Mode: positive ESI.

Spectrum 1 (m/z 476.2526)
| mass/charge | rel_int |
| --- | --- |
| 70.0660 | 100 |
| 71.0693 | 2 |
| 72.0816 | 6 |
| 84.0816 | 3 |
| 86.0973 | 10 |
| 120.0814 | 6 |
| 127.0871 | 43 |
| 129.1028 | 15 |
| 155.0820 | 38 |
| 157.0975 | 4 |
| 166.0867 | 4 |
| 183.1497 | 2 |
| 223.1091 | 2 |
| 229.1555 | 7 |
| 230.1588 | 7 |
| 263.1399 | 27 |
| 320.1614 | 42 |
C23H34N5O6+; most likely C23H33N5O6 as [M+H]+. No structure assigned. Likely class: Polypeptides. tR 4.6 min.
Fragment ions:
  320.1614: C16H22N3O4+ (loss of C7H12N2O2)
  263.1399: C14H19N2O3+
  229.1555: C11H21N2O3+
  166.0867: C9H12NO2+
  155.0820: C7H11N2O2+
  129.1028: C6H13N2O+
  127.0871: C6H11N2O+
  120.0814: C8H10N+
  86.0973: C5H12N+
  72.0816: C4H10N+
  70.0660: C4H8N+
Candidates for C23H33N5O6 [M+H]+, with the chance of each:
  CC(C)C(NC(=O)CN)C(=O)NCC(=O)N1CCCC1C(=O)NC(Cc1ccccc1)C(=O)O (in silico): 0.12
  none of these: 0.88

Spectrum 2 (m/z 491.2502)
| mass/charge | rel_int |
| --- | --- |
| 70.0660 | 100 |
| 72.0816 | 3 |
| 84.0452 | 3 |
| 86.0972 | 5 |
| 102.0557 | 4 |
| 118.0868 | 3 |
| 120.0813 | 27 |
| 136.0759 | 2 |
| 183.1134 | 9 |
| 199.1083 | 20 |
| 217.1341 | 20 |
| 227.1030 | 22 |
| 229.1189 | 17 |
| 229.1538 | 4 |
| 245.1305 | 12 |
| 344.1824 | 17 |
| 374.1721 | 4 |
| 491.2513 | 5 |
C24H35N4O7+; most likely C24H34N4O7 as [M+H]+. No structure assigned. Likely class: Polypeptides. tR 4.7 min.
Fragment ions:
  491.2513: precursor
  344.1824: C15H26N3O6+ (loss of C9H9NO)
  229.1189: C10H17N2O4+
  227.1030: C10H15N2O4+
  217.1341: C13H17N2O+
  199.1083: C9H15N2O3+
  183.1134: C9H15N2O2+
  120.0813: C8H10N+
  102.0557: C4H8NO2+
  86.0972: C5H12N+
  70.0660: C4H8N+
Candidates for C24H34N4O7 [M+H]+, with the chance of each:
  CC(C)C(NC(=O)C(CCC(=O)O)NC(=O)C1CCCN1C(=O)C(N)Cc1ccccc1)C(=O)O (in silico): 0.23
  none of these: 0.77

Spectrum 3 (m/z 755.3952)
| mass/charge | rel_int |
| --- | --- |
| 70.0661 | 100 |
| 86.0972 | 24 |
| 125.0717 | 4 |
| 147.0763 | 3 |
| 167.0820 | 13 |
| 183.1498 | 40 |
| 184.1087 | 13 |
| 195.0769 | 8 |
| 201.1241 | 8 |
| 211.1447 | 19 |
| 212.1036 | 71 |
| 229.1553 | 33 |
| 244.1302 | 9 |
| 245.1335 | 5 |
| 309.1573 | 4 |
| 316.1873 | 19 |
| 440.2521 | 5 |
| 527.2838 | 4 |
C33H55N8O12+; most likely C33H54N8O12 as [M+H]+. No structure assigned. tR 4.7 min.
Fragment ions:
  316.1873: C14H26N3O5+
  244.1302: C10H18N3O4+
  229.1553: C11H21N2O3+
  212.1036: C9H14N3O3+
  211.1447: C11H19N2O2+
  201.1241: C9H17N2O3+
  195.0769: C9H11N2O3+
  184.1087: C8H14N3O2+
  183.1498: C10H19N2O+
  167.0820: C8H11N2O2+
  86.0972: C5H12N+
  70.0661: C4H8N+
Candidates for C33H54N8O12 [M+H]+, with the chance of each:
  CCC(C)C(NC(=O)C1CCCN1C(=O)C(CC(N)=O)NC(=O)C1CCCN1C(=O)C(NC(=O)C(CC(=O)O)NC(=O)C(N)CO)C(C)CC)C(=O)O (in silico): 0.10
  none of these: 0.90

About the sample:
Species: Bifidobacterium longum
Acquired on: Q Exactive
Study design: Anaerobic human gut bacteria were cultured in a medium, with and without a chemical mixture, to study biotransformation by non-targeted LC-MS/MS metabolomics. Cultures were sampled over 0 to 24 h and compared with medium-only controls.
Extract: methanol-water 4:1
Treatment: chemical mixture added
Strain: ATCC 15697
Time: 18 h
Method: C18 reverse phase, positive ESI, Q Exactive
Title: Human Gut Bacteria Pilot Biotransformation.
Keywords: biotransformation, hamburger
Repository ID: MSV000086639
